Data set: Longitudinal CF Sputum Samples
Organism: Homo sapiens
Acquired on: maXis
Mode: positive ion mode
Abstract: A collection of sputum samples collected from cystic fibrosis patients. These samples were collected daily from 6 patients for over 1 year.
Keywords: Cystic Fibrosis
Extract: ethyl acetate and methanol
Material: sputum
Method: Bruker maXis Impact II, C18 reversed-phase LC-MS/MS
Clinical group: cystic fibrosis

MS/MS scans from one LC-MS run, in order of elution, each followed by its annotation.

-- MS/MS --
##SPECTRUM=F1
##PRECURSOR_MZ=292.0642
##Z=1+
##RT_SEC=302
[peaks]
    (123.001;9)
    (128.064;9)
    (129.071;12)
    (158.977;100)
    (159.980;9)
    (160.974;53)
The ion is C16H16Cl2N+. Class: Tetralins. (p = 1.00).
Peak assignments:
- 158.977: C7H5Cl2+
- 123.001: C7H4Cl+

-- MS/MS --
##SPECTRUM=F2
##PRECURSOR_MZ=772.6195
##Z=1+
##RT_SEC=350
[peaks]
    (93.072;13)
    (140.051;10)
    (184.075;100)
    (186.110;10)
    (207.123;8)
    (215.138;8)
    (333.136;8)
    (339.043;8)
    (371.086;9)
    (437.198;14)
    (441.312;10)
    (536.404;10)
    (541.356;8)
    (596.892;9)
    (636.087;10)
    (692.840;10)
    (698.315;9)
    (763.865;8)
[M+H]+ of PC O-36:2, C44H86NO7P (rule-based lipid annotation). Only the total of carbons and double bonds is known.
Peak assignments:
- 441.312: C25H46O4P+

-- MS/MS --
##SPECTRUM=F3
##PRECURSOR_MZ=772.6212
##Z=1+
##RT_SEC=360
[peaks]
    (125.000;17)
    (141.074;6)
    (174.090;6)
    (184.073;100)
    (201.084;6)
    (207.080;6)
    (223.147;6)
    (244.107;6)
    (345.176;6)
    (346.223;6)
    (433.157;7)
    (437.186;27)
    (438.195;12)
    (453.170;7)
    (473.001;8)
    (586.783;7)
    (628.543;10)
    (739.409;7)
Lipid: PC O-36:2 (C44H86NO7P, [M+H]+).
Peak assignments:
- 628.543: C37H75NO4P+
- 223.147: C10H24O3P+
- 207.080: C15H11O+
- 125.000: C2H6O4P+

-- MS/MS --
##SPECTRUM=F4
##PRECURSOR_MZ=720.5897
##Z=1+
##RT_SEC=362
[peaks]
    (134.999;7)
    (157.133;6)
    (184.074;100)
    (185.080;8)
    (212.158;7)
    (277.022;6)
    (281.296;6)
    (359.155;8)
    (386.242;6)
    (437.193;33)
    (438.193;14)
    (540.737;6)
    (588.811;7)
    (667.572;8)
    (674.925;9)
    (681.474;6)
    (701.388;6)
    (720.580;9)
ether phosphatidylcholine; PC O-32:0; C40H82NO7P; [M+H]+.

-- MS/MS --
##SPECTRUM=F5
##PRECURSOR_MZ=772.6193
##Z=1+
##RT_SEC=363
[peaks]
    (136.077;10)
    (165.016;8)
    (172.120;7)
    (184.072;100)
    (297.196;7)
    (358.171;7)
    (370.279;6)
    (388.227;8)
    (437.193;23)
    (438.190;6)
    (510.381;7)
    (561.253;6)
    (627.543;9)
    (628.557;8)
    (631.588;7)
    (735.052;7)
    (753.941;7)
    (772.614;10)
Lipid: PC O-36:2 (C44H86NO7P, [M+H]+).
Peak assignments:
- 136.077: C8H10NO+

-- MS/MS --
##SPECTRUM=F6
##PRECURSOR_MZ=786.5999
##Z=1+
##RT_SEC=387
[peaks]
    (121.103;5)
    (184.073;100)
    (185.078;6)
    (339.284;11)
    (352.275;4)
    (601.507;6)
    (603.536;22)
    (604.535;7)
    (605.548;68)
Level 3: PC 36:2 | C44H84NO8P | [M+H]+.
Peak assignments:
- 603.536: C39H71O4+

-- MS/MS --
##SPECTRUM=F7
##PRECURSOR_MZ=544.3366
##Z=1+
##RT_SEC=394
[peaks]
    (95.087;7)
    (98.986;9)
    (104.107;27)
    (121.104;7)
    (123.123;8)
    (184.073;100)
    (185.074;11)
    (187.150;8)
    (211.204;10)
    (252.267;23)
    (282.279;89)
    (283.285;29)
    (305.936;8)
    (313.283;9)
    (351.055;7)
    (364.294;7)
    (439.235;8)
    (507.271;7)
Fragments are those of a lysophosphatidylcholine. Mass fits LPC 20:4, C28H50NO7P, as [M+H]+. Double-bond position and branching are not determined.
Peak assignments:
- 282.279: C18H36NO+
- 104.107: C5H14NO+

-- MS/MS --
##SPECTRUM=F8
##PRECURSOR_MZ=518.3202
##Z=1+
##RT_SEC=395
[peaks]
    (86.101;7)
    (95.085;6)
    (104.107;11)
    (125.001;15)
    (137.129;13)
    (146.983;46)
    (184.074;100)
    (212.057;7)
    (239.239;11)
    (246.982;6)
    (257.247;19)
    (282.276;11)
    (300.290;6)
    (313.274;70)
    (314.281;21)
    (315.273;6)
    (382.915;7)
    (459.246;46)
The ion is C24H50NNaO7P+. Class: Glycerophospholipids. (p = 1.00).
Peak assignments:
- 313.274: C19H37O3+
- 300.290: C18H38NO2+
- 146.983: C2H5NaO4P+
- 104.107: C5H14NO+
- 95.085: C7H11+
